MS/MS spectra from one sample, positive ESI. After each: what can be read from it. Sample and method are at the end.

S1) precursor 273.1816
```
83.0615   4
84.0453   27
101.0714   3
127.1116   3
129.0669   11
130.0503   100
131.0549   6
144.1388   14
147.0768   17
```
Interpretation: Level 2: C13H24N2O4 | [M+H]+ | CCCCCCCC(=O)NC(CCC(N)=O)C(=O)O. tR 267 s.
Fragment ions: m/z 83.0615 C4H7N2+; m/z 84.0453 C4H6NO+; m/z 101.0714 C4H9N2O+; m/z 127.1116 C8H15O+; m/z 129.0669 C5H9N2O2+; m/z 130.0503 C5H8NO3+; m/z 144.1388 C8H18NO+; m/z 147.0768 C5H11N2O3+

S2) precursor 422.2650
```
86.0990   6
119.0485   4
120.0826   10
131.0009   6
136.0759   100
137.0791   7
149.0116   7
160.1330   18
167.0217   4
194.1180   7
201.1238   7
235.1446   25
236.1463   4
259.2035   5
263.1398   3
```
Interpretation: C22H36N3O5+; most likely C22H35N3O5 as [M+H]+. No structure assigned. tR 271 s.
Fragment ions: m/z 136.0759 C8H10NO+; m/z 160.1330 C8H18NO2+; m/z 194.1180 C11H16NO2+; m/z 201.1238 C9H17N2O3+; m/z 235.1446 C13H19N2O2+; m/z 259.2035 C13H27N2O3+
Candidates for C22H35N3O5 [M+H]+, with the chance of each: CCOC(=O)C(CC(C)C)NC(=O)C(NC(=O)C(N)Cc1ccc(O)cc1)C(C)C (in silico) 0.12; none of these 0.88

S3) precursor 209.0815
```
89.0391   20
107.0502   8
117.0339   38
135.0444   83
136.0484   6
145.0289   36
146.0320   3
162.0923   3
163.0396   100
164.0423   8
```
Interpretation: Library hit: Ethyl caffeate; C11H12O4; [M+H]+; C(=CC(=O)OCC)c1ccc(O)c(O)c1. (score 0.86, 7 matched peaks). tR 277 s.
Fragment ions: m/z 89.0391 C7H5+; m/z 107.0502 C7H7O+; m/z 117.0339 C8H5O+ (C3H8O3 lost); m/z 135.0444 C8H7O2+ (C3H6O2 lost); m/z 145.0289 C9H5O2+ (C2H8O2 lost); m/z 163.0396 C9H7O3+ caffeoyl acylium

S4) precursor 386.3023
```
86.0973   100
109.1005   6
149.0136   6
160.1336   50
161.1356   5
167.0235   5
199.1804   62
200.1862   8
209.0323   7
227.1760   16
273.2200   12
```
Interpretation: C20H40N3O4+; most likely C20H39N3O4 as [M+H]+. No structure assigned. tR 297 s.
Fragment ions: m/z 86.0973 C5H12N+; m/z 160.1336 C8H18NO2+; m/z 199.1804 C11H23N2O+; m/z 227.1760 C12H23N2O2+

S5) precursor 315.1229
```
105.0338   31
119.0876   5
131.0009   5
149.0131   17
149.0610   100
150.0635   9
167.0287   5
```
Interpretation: [M+H]+ of C18H18O5: Diethylene glycol dibenzoate, O=C(OCCOCCOC(=O)c1ccccc1)c1ccccc1, or an isomer much like it. tR 297 s.
Fragment ions: m/z 105.0338 C7H5O+; m/z 149.0610 C9H9O2+
Candidates for C18H18O5 [M+H]+, with the chance of each: Diethylene glycol dibenzoate, O=C(OCCOCCOC(=O)c1ccccc1)c1ccccc1 0.41; none of these 0.59

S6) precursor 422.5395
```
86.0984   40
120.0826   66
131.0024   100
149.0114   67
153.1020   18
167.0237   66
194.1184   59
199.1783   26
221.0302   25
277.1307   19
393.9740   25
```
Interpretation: Unknown. tR 301 s.

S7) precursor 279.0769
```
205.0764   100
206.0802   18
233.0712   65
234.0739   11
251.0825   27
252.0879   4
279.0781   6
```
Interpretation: C16H11N2O3+; most likely C16H10N2O3 as [M+H]+. No structure assigned. tR 309 s.
Fragment ions: m/z 205.0764 C14H9N2+ (C2H2O3 lost); m/z 233.0712 C15H9N2O+ (CH2O2 lost); m/z 251.0825 C15H11N2O2+ (CO lost); m/z 279.0781 precursor
Candidates for C16H10N2O3 [M+H]+, with the chance of each: 1-(furan-3-yl)-9H-pyrido[3,4-b]indole-3-carboxylic acid, O=C(O)c1cc2c([nH]c3ccccc32)c(-c2ccoc2)n1 0.17; Dehydroxymethylflazine, O=C(O)c1cc2c([nH]c3ccccc32)c(-c2ccco2)n1 0.15; none of these 0.68

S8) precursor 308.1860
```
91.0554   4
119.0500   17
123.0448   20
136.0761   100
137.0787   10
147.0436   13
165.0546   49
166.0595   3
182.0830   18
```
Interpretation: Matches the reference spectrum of Tyr-C8:0. Formula C17H25NO4, ion [M+H]+, structure CCCCCCCC(=O)NC(Cc1ccc(O)cc1)C(=O)O. tR 318 s.
Fragment ions: m/z 91.0554 C7H7+ benzyl/tropylium; m/z 119.0500 C8H7O+; m/z 123.0448 C7H7O2+; m/z 136.0761 C8H10NO+ tyrosine immonium; m/z 165.0546 C9H9O3+

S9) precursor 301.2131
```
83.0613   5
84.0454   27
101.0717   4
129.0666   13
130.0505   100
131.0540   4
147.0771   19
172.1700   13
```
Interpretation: Neutral formula C15H28N2O4 ([M+H]+); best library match Gln-C10:0, SMILES CCCCCCCCCC(=O)NC(CCC(N)=O)C(=O)O. tR 319 s.
Fragment ions: m/z 83.0613 C4H7N2+; m/z 84.0454 C4H6NO+; m/z 101.0717 C4H9N2O+; m/z 129.0666 C5H9N2O2+; m/z 130.0505 C5H8NO3+; m/z 147.0771 C5H11N2O3+; m/z 172.1700 C10H22NO+

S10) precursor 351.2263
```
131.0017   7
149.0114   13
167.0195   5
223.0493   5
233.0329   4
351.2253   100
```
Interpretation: Unknown. tR 360 s.

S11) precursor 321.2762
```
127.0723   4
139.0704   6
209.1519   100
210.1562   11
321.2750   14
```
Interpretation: No confident match or formula. tR 365 s.

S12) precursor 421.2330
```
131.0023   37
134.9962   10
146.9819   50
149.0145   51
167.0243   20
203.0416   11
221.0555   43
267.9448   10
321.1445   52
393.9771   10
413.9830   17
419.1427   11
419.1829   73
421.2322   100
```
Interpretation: Unassigned. tR 438 s.

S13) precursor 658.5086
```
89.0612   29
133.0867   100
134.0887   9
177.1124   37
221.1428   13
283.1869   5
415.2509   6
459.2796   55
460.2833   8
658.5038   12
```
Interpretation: C33H72NO11+; most likely C33H68O11 as [M+NH4]+. No structure assigned. tR 486 s.
Fragment ions: m/z 133.0867 C6H13O3+; m/z 177.1124 C8H17O4+; m/z 221.1428 C13H19NO2+•
Candidates for C33H68O11 [M+NH4]+, with the chance of each: CCCCCCCCCCCC(C)OCCOCCOCCOCCOCCOCCOCCOCCOCCOCCO 0.13; C13-Alcohol-10-ethoxylate, CCCCCCCCCCCCCOCCOCCOCCOCCOCCOCCOCCOCCOCCOCCO 0.11; none of these 0.76

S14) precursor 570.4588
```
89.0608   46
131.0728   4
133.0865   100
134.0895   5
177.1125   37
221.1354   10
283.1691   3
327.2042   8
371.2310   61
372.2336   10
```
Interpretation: C29H64NO9+; most likely C29H60O9 as [M+NH4]+. No structure assigned. tR 488 s.
Fragment ions: m/z 89.0608 C4H9O2+; m/z 133.0865 C6H13O3+; m/z 177.1125 C8H17O4+
Candidates for C29H60O9 [M+NH4]+, with the chance of each: CCCCCCCCCCCC(C)OCCOCCOCCOCCOCCOCCOCCOCCO 0.26; CCCCCCCCCCCCCOCCOCCOCCOCCOCCOCCOCCOCCO 0.14; CCCCCCCCCCC(CC)OCCOCCOCCOCCOCCOCCOCCOCCO (in silico) 0.04; CCCCCCC(CCCCCC)OCCOCCOCCOCCOCCOCCOCCOCCO (in silico) 0.03; none of these 0.53

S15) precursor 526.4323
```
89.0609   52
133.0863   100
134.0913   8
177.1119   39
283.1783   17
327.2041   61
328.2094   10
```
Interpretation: C27H60NO8+; most likely C27H56O8 as [M+NH4]+. No structure assigned. tR 490 s.
Candidates for C27H56O8 [M+NH4]+, with the chance of each: CCCCCCCCCCCCCOCCOCCOCCOCCOCCOCCOCCO 0.19; CCCCCCCCCCCC(C)OCCOCCOCCOCCOCCOCCOCCO (in silico) 0.10; none of these 0.71

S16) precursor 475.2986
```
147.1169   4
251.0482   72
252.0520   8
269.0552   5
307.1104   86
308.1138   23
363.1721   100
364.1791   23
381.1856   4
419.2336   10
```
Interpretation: C28H44O4P+; most likely C28H43O4P as [M+H]+. No structure assigned. tR 501 s.
Fragment ions: m/z 147.1169 C11H15+; m/z 251.0482 C12H12O4P+; m/z 307.1104 C16H20O4P+; m/z 363.1721 C20H28O4P+
Candidates for C28H43O4P [M+H]+, with the chance of each: bis(2,4-ditert-butylphenyl) hydrogen phosphate, CC(C)(C)c1ccc(OP(=O)(O)Oc2ccc(C(C)(C)C)cc2C(C)(C)C)c(C(C)(C)C)c1 0.30; bis(2,6-ditert-butylphenyl) hydrogen phosphate, CC(C)(C)c1cccc(C(C)(C)C)c1OP(=O)(O)Oc1c(C(C)(C)C)cccc1C(C)(C)C 0.07; CC(C)(C)CC(C)(C)c1ccc(OP(=O)(O)Oc2ccc(C(C)(C)CC(C)(C)C)cc2)cc1 0.04; bis(3,5-ditert-butylphenyl) hydrogen phosphate, CC(C)(C)c1cc(OP(=O)(O)Oc2cc(C(C)(C)C)cc(C(C)(C)C)c2)cc(C(C)(C)C)c1 0.03; none of these 0.56

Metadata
Source given for the study: food metagenome
MS platform: maXis
Material: Lorimar 2015 Vineyard Blend (42% Grenache Blanc, 33% Viognier,25% Roussanne)-13.7% ABV
Extract: ethanol extraction
Method: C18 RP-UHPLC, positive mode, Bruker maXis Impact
Beverage category: white wine
Dataset: GFOP beverage
